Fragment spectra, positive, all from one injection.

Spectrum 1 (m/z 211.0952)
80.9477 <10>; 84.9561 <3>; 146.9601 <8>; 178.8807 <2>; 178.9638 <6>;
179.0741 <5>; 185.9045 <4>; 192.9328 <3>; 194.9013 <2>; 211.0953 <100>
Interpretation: Unassigned. Retention 552 s.

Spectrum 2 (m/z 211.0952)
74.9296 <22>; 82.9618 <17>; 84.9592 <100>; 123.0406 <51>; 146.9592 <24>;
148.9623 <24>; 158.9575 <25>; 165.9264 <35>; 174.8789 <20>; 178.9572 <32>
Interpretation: Unknown. Retention 390 s.

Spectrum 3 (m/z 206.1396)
58.0656 <14> <C3H8N+>; 69.0714 <11>; 76.0759 <100> <C3H10NO+>; 84.9600 <12>; 85.0642 <8> <C5H9O+>;
102.0539 <20>; 127.9539 <7>; 170.1181 <19> <C9H16NO2+>; 188.1277 <18> <C9H18NO3+>; 206.1414 <25>
Interpretation: [M+H]+, C9H19NO4, CC(C)(CO)C(O)C(=O)NCCCO, Dexpanthenol [level 2]. Retention 288 s.

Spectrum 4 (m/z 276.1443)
86.0964 <100> <C5H12N+>; 99.0446 <21> <C5H7O2+>; 101.0607 <22> <C5H9O2+>; 132.1031 <29>; 161.0689 <28>;
230.1399 <64> <C11H20NO4+>; 243.0403 <32>; 248.1461 <28>; 258.1353 <64>; 276.1434 <21> <C12H22NO6+ (precursor)>
Interpretation: The ion is C12H22NO6+. Likely class: Carboxylic acids and derivatives. Retention 186 s.

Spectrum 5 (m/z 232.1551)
60.0817 <13> <C3H10N+>; 71.0490 <8> <C4H7O+>; 85.0283 <100> <C4H5O2+>; 144.1007 <5>; 173.0804 <27> <C8H13O4+>;
232.1554 <27> <C11H22NO4+ (precursor)>
Interpretation: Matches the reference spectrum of CAR 4:0: C11H22NO4, ion [M]+. The spectrum gives chain length, not branching or attachment site. Retention 247 s.

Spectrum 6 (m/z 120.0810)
50.0127 <2>; 56.0496 <3> <C3H6N+>; 65.0371 <3>; 77.0375 <5>; 91.0551 <6> <C7H7+>;
92.8977 <3>; 93.0703 <19> <C7H9+>; 103.0542 <46> <C8H7+>; 120.0808 <100> <C8H10N+ (precursor)>
Interpretation: The ion is C8H10N+. Retention 249 s.

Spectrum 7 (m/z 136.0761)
55.0186 <8> <C3H3O+>; 91.0547 <100> <C7H7+>; 107.0487 <15> <C7H7O+>; 108.0165 <3>; 109.0649 <6> <C7H9O+>;
118.9200 <6>; 119.0496 <28> <C8H7O+>; 136.0770 <17> <C8H10NO+ (precursor)>
Interpretation: The ion is C8H10NO+. May be an in-source fragment. Retention 170 s.

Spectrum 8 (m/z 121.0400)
60.9847 <7>; 61.0402 <9>; 66.0343 <4>; 84.9603 <36>; 88.9540 <4>;
88.9813 <5>; 93.0438 <100> <C5H5N2+>; 94.0482 <6>; 102.9967 <7>; 121.0400 <83> <C6H5N2O+ (precursor)>
Interpretation: The ion is C6H5N2O+. This ion alone may not settle the call. Retention 156 s.

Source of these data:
Sample origin: Mus musculus
Instrument: 6545 Q-TOF LC/MS
Preparation in this study: BALF extracted with chloroform-methanol-water (1:3:1); Agilent 6545 Q-TOF, Poroshell 120 SB-C18 reversed-phase column, positive ESI mode, MS1 threshold 1E4, MS2 1E3.
Health: healthy
Material: bronchoalveolar lavage fluid
Latitude and longitude as deposited: 40.00 N, 83.02 W
Treatment: no ARDS, untreated
Extract: chloroform-methanol-water (1:3:1)
Dataset: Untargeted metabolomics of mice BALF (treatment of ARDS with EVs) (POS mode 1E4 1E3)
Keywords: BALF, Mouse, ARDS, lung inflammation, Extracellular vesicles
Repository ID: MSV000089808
